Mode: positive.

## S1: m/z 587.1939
m=347.094 i=999 C12H20NaO10+
m=587.195 i=954 C24H36NaO15+ (precursor)
m=107.049 i=700 C7H7O+
m=319.099 i=337 C11H20NaO9+
m=471.145 i=214 C19H28NaO12+ (loss of C5H8O3)
m=203.052 i=171 C6H12NaO6+
m=85.028 i=77 C4H5O2+
m=157.047 i=77 C5H10NaO4+
m=264.150 i=50
m=134.122 i=40
Annotation: Likely formula C24H36O15 ([M+Na]+, ion C24H36NaO15+). Class: Organooxygen compounds. (p = 0.96). tR 86 s.

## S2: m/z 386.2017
m=85.028 i=999 C4H5O2+
m=145.049 i=802 C6H9O4+
m=97.028 i=556 C5H5O2+
m=127.039 i=543 C6H7O3+
m=115.039 i=353 C5H7O3+
m=133.049 i=347 C5H9O4+
m=163.060 i=212 C6H11O5+
m=109.028 i=103 C6H5O2+
m=241.070 i=93
m=259.081 i=85
m=91.039 i=84 C3H7O3+
m=99.044 i=58 C5H7O2+
m=223.060 i=44
m=81.034 i=38
m=237.133 i=36
m=103.039 i=35
m=295.101 i=31
m=87.044 i=30
m=193.049 i=30
m=150.076 i=28
Annotation: Likely formula C15H28O10 ([M+NH4]+, ion C15H32NO10+). (p = 1.00). tR 88 s.
Chance of each structure for C15H28O10 [M+NH4]+: CCCCOC1OC(COC2OCC(O)C(O)C2O)C(O)C(O)C1O (in silico) 7%; CCC(C)OC1OC(COC2OCC(O)C(O)C2O)C(O)C(O)C1O (in silico) 5%; CC(C)COC1OC(COC2OCC(O)C(O)C2O)C(O)C(O)C1O (in silico) 4%; something else 84%

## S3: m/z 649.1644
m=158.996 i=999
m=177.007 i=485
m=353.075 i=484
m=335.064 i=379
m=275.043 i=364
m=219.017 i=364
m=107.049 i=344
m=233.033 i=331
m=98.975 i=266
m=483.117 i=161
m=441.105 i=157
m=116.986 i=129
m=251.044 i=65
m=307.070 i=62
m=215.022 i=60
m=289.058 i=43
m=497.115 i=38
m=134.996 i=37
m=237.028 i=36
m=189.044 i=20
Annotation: Unassigned. tR 91 s.

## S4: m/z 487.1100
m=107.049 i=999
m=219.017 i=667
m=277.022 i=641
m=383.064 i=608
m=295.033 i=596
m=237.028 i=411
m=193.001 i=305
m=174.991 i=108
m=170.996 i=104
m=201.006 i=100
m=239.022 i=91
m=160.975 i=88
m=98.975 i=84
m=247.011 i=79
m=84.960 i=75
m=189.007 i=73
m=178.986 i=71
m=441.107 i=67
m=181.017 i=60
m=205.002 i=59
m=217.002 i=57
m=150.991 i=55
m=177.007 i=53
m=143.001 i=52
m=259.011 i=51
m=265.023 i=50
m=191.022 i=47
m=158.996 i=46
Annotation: No confident match or formula. tR 93 s.

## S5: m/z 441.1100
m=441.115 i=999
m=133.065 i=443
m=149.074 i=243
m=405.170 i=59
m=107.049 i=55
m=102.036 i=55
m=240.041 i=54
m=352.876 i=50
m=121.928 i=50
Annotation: No annotation. tR 93 s.

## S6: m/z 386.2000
m=85.028 i=999 C4H5O2+
m=145.049 i=841 C6H9O4+
m=97.028 i=591 C5H5O2+
m=127.039 i=440 C6H7O3+
m=133.049 i=339 C5H9O4+
m=115.039 i=330 C5H7O3+
m=163.060 i=188 C6H11O5+
m=259.081 i=87
m=109.028 i=82 C6H5O2+
m=241.070 i=80
m=223.060 i=70
m=91.039 i=52 C3H7O3+
m=99.044 i=46 C5H7O2+
m=237.133 i=38
m=193.049 i=31
m=295.102 i=30
m=150.076 i=29
m=87.044 i=27
m=103.039 i=24
m=81.034 i=24
Annotation: Likely formula C15H28O10 ([M+NH4]+, ion C15H32NO10+). (p = 1.00). tR 95 s.
Chance of each structure for C15H28O10 [M+NH4]+: CCCCOC1OC(COC2OCC(O)C(O)C2O)C(O)C(O)C1O (in silico) 7%; CCC(C)OC1OC(COC2OCC(O)C(O)C2O)C(O)C(O)C1O (in silico) 5%; CC(C)COC1OC(COC2OCC(O)C(O)C2O)C(O)C(O)C1O (in silico) 4%; something else 84%

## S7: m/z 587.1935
m=319.099 i=999 C11H20NaO9+
m=107.049 i=490 C7H7O+
m=203.052 i=483 C6H12NaO6+
m=587.194 i=421 C24H36NaO15+ (precursor)
m=157.047 i=65 C5H10NaO4+
m=481.153 i=37
m=185.042 i=22
Annotation: Likely formula C24H36O15 ([M+Na]+, ion C24H36NaO15+). Class: Fatty Acyls. (p = 0.97). tR 97 s.
Chance of each structure for C24H36O15 [M+Na]+: CC(C)(OC1OC(CO)C(O)C(O)C1O)C(O)C(=O)OCc1ccc(OC2OC(CO)C(O)C(O)C2O)cc1 45%; CC(C)(O)C(OC1OC(CO)C(O)C(O)C1O)C(=O)OCc1ccc(OC2OC(CO)C(O)C(O)C2O)cc1 (in silico) 3%; something else 52%

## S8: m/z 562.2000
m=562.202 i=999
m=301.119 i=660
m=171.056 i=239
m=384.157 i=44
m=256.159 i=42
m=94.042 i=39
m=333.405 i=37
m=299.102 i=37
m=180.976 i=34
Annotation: Unknown. tR 101 s.

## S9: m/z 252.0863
m=134.044 i=999 C4H8NO4+ from *NC(CC(=O)O)C(=O)O
m=91.054 i=876 C7H7+ benzyl/tropylium
m=88.039 i=485 C3H6NO2+ (loss of C9H8O3)
m=116.034 i=237 C4H6NO3+ (loss of C8H8O2)
m=234.075 i=66 C12H12NO4+ (loss of H2O)
m=206.081 i=28 C11H12NO3+ (loss of CH2O2)
m=252.086 i=23 C12H14NO5+ (precursor)
Annotation: Neutral formula C12H13NO5 ([M+H]+); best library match Phenylacetylaspartic acid, SMILES O=C(O)CC(NC(=O)Cc1ccccc1)C(=O)O. No standard was run, so an isomer is possible. Belongs to Carboxylic acids and derivatives. tR 114 s.

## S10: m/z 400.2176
m=85.028 i=999 C4H5O2+
m=145.049 i=795 C6H9O4+
m=127.039 i=430 C6H7O3+
m=97.028 i=396 C5H5O2+
m=121.028 i=275 C7H5O2+
m=133.049 i=203 C5H9O4+
m=163.060 i=166 C6H11O5+
m=115.039 i=161 C5H7O3+
m=109.028 i=120 C6H5O2+
m=91.039 i=35
m=259.080 i=34
m=251.148 i=31
m=99.044 i=29
m=241.069 i=21
Annotation: Likely formula C16H30O10 ([M+NH4]+, ion C16H34NO10+). Class: Fatty Acyls. (p = 0.99). tR 115 s.
Chance of each structure for C16H30O10 [M+NH4]+: CC(C)CCOC1OC(COC2OCC(O)C(O)C2O)C(O)C(O)C1O 13%; CCCCCOC1OC(COC2OCC(O)C(O)C2O)C(O)C(O)C1O (in silico) 7%; something else 80%

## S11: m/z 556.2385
m=137.059 i=999 C8H9O2+
m=175.075 i=404 C11H11O2+
m=189.091 i=362 C12H13O2+
m=187.075 i=331 C12H11O2+
m=311.127 i=313
m=323.128 i=231
m=341.138 i=211
m=291.101 i=160 C19H15O3+
m=131.049 i=142
m=157.065 i=131 C11H9O+
m=163.075 i=115 C10H11O2+
m=217.086 i=109 C13H13O3+
m=279.101 i=56 C18H15O3+
m=153.054 i=48 C8H9O3+
m=205.086 i=41 C12H13O3+
m=271.095 i=41 C16H15O4+
m=161.059 i=37
m=412.759 i=36
m=129.070 i=34
m=462.252 i=32
m=528.588 i=32
m=140.068 i=32
m=252.796 i=30
m=290.781 i=29
Annotation: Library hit: COc1cc(C(O)C2COC(c3ccc(OC4OC(CO)C(O)C(O)C4O)c(OC)c3)C2CO)ccc1O; C26H34O12; [M+NH4]+. No standard was run, so an isomer is possible. Class: Lignans, neolignans and related compounds / Lignan glycosides. tR 124 s.

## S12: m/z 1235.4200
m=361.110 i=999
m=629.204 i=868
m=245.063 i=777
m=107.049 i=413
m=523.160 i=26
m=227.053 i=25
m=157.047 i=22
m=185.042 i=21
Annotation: Unassigned. tR 126 s.

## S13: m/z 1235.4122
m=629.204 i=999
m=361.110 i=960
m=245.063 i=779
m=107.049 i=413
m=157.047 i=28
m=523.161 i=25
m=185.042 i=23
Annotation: No confident match or formula. tR 126 s.

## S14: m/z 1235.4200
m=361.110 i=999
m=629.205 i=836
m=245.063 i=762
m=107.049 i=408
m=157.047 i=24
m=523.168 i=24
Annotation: Unassigned. tR 127 s.

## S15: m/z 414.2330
m=85.028 i=999 C4H5O2+
m=145.049 i=729 C6H9O4+
m=121.028 i=586 C7H5O2+
m=97.028 i=579 C5H5O2+
m=127.039 i=474 C6H7O3+
m=133.049 i=362 C5H9O4+
m=115.039 i=295 C5H7O3+
m=163.060 i=172 C6H11O5+
m=241.070 i=94
m=109.028 i=85 C6H5O2+
m=259.080 i=79
m=99.044 i=52 C5H7O2+
m=91.039 i=47 C3H7O3+
m=223.060 i=43 C11H11O5+ (loss of C6H25NO5)
m=265.164 i=35
m=87.044 i=34
m=193.049 i=30
m=103.039 i=28
m=199.060 i=24
m=81.033 i=24
m=295.102 i=24
m=150.076 i=23
Annotation: Likely formula C17H32O10 ([M+NH4]+, ion C17H36NO10+). Class: Fatty Acyls. (p = 0.99). tR 142 s.
Chance of each structure for C17H32O10 [M+NH4]+: hexyl 6-O-pentopyranosylhexopyranoside, CCCCCCOC1OC(COC2OCC(O)C(O)C2O)C(O)C(O)C1O 42%; 1-Hexanol arabinosylglucoside, CCCCCCOC1OC(COC2OC(CO)C(O)C2O)C(O)C(O)C1O 9%; something else 49%

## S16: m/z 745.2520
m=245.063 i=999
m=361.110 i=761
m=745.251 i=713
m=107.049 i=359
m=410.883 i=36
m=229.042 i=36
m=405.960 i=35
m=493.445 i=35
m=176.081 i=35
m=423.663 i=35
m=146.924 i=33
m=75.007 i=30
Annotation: Unknown. tR 142 s.

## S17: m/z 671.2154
m=245.063 i=999 C8H14NaO7+
m=361.110 i=999 C13H22NaO10+
m=107.049 i=612 C7H7O+
m=671.219 i=445 C28H40NaO17+ (precursor)
m=431.155 i=129 C19H27O11+
m=299.722 i=41
m=227.053 i=39
m=157.047 i=38
m=129.865 i=36
m=650.511 i=36
m=185.042 i=34
m=100.075 i=32
Annotation: Likely formula C28H40O17 ([M+Na]+, ion C28H40NaO17+). (p = 0.99). tR 143 s.

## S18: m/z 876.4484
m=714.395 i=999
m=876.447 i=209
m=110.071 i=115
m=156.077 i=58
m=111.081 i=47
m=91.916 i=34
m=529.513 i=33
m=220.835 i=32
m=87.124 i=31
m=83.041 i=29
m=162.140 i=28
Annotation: Not annotated. tR 159 s.

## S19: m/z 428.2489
m=85.028 i=999 C4H5O2+
m=145.049 i=690 C6H9O4+
m=97.028 i=574 C5H5O2+
m=127.039 i=497 C6H7O3+
m=133.049 i=407 C5H9O4+
m=115.039 i=328 C5H7O3+
m=223.061 i=66
m=109.028 i=62 C6H5O2+
m=259.081 i=56
m=387.654 i=54
m=205.849 i=51
m=241.071 i=49
m=382.023 i=48
m=81.034 i=41 C5H5O+
Annotation: Likely formula C18H34O10 ([M+NH4]+, ion C18H38NO10+). Class: Fatty Acyls. (p = 0.99). tR 160 s.

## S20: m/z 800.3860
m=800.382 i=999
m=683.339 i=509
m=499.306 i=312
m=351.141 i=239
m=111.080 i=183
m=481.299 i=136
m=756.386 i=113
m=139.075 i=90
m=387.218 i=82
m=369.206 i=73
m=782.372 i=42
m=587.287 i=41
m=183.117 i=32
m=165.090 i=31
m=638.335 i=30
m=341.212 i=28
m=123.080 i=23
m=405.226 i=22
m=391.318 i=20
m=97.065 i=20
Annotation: Unassigned. tR 165 s.

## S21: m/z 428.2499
m=85.028 i=999 C4H5O2+
m=145.049 i=712 C6H9O4+
m=97.028 i=555 C5H5O2+
m=127.039 i=455 C6H7O3+
m=115.039 i=342 C5H7O3+
m=133.049 i=334 C5H9O4+
m=163.060 i=128 C6H11O5+
m=109.028 i=93 C6H5O2+
m=259.081 i=47
m=91.039 i=35
m=241.069 i=35
m=193.049 i=35
m=99.044 i=31
m=87.044 i=26
m=81.034 i=24
m=222.929 i=21
m=368.717 i=21
m=240.798 i=20
m=150.076 i=20
Annotation: Likely formula C18H34O10 ([M+NH4]+, ion C18H38NO10+). Class: Fatty Acyls. (p = 1.00). tR 165 s.

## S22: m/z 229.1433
m=109.101 i=999 C8H13+ (loss of C4H8O4)
m=229.143 i=438 C12H21O4+ (precursor)
m=173.117 i=265 C9H17O3+ (loss of C3H4O)
m=155.107 i=97 C9H15O2+ (loss of C3H6O2)
m=95.085 i=61 C7H11+ (loss of C5H10O4)
m=81.070 i=57 C6H9+ (loss of C6H12O4)
m=119.085 i=57 C9H11+ (loss of C3H10O4)
m=83.086 i=53 C6H11+ (loss of C6H10O4)
m=137.096 i=50 C9H13O+ (loss of C3H8O3)
m=103.039 i=32
m=111.081 i=27
m=91.054 i=26
Annotation: Likely formula C12H20O4 ([M+H]+, ion C12H21O4+). (p = 0.92). tR 167 s.

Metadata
Sample origin: Cucumis melo
Acquired on: Q Exactive
This injection: genotype: FZB42 fen mutant; treatment: Bacillus velezensis FZB42; material: root, start section; time: 5 days
Title: bacterized roots
